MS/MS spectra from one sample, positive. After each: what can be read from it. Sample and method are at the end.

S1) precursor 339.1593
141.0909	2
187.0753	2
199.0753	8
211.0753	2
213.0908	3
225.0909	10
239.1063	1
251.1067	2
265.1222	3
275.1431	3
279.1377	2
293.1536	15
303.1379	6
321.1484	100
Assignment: Ion formula C21H23O4+; adduct and structure open. This ion alone may not settle the call. Confidence 0.94. Observed at 21.8 min.
Annotated peaks: 321.1484 C21H21O3+ loss of H2O; 303.1379 C21H19O2+ loss of 2 H2O; 293.1536 C20H21O2+ loss of CH2O2; 225.0909 C15H13O2+; 199.0753 C13H11O2+

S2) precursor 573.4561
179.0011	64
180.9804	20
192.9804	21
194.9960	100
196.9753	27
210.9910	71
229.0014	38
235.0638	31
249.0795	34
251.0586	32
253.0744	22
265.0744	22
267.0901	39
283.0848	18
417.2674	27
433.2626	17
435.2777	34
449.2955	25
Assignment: Unknown. Observed at 33.7 min.

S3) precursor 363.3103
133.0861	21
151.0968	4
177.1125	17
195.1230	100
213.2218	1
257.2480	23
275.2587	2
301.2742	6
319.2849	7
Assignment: C20H42O5, seen as [M+H]+. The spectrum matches 3,6,9,12-Tetraoxatetracosan-1-ol, CCCCCCCCCCCCOCCOCCOCCOCCO (MSI level 2). Chain, branch and double-bond positions are not determined. Observed at 35.0 min.
Annotated peaks: 301.2742 C18H37O3+ loss of C2H6O2; 257.2480 C16H33O2+; 213.2218 C14H29O+; 195.1230 C8H19O5+; 151.0968 C6H15O4+

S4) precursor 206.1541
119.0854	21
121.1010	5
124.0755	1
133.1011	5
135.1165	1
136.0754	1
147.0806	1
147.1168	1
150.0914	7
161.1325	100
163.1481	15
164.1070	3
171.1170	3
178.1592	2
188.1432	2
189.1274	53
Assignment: Ion formula C13H20NO+; adduct and structure open. Confidence 1.00. Observed at 18.7 min.
Annotated peaks: 189.1274 C13H17O+ loss of NH3; 163.1481 C12H19+ loss of HNCO; 161.1325 C12H17+ loss of CH3NO; 150.0914 C9H12NO+ loss of C4H8; 133.1011 C10H13+ loss of C3H7NO; 121.1010 C9H13+ loss of C4H7NO; 119.0854 C9H11+ loss of C4H9NO

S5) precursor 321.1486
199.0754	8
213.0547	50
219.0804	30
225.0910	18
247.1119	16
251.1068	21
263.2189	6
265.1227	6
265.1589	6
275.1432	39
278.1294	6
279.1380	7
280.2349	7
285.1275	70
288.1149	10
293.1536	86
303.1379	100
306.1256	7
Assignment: Ion formula C21H21O3+; adduct and structure open. Confidence 0.99. Observed at 22.0 min.
Annotated peaks: 303.1379 C21H19O2+ loss of H2O; 293.1536 C20H21O2+ loss of CO; 285.1275 C21H17O+ loss of 2 H2O; 279.1380 C19H19O2+ loss of C2H2O; 275.1432 C20H19O+ loss of CH2O2; 265.1589 C19H21O+ loss of C2O2; 265.1227 C18H17O2+ loss of C3H4O; 251.1068 C17H15O2+ loss of C4H6O; 247.1119 C18H15O+ loss of C3H6O2; 225.0910 C15H13O2+ loss of C6H8O; 219.0804 C16H11O+; 213.0547 C13H9O3+; 199.0754 C13H11O2+

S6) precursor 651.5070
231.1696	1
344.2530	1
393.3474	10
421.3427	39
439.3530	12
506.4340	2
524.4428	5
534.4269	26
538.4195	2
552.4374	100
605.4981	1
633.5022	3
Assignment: Likely formula C36H66N4O6 ([M+H]+, ion C36H67N4O6+). Class: Peptidomimetics. Confidence 0.98. Observed at 34.1 min.
Annotated peaks: 552.4374 C31H58N3O5+ loss of C5H9NO; 534.4269 C31H56N3O4+; 439.3530 C25H47N2O4+; 421.3427 C25H45N2O3+; 393.3474 C24H45N2O2+

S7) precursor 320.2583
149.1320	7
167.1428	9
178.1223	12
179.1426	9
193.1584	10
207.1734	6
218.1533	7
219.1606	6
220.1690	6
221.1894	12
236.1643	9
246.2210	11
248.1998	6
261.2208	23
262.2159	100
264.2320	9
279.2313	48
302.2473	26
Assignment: Ion formula C20H34NO2+; adduct and structure open. Confidence 0.99. Observed at 21.3 min.
Annotated peaks: 302.2473 C20H32NO+ loss of H2O; 279.2313 C18H31O2+ loss of C2H3N; 264.2320 C17H30NO+ loss of C3H4O; 262.2159 C17H28NO+ loss of C3H6O; 261.2208 C18H29O+ loss of C2H5NO; 248.1998 C16H26NO+ loss of C4H8O; 246.2210 C17H28N+ loss of C3H6O2; 236.1643 C14H22NO2+ loss of C6H12; 221.1894 C15H25O+ loss of C5H9NO; 220.1690 C14H22NO+; 218.1533 C14H20NO+; 207.1734 C14H23O+; 193.1584 C13H21O+; 179.1426 C12H19O+; 178.1223 C11H16NO+; 167.1428 C11H19O+; 149.1320 C11H17+

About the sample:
Organism or sample type: Actinomycetes
Extract: dichloromethane/methanol
Data set: T ISH SEVEN STRAIN MODELLING
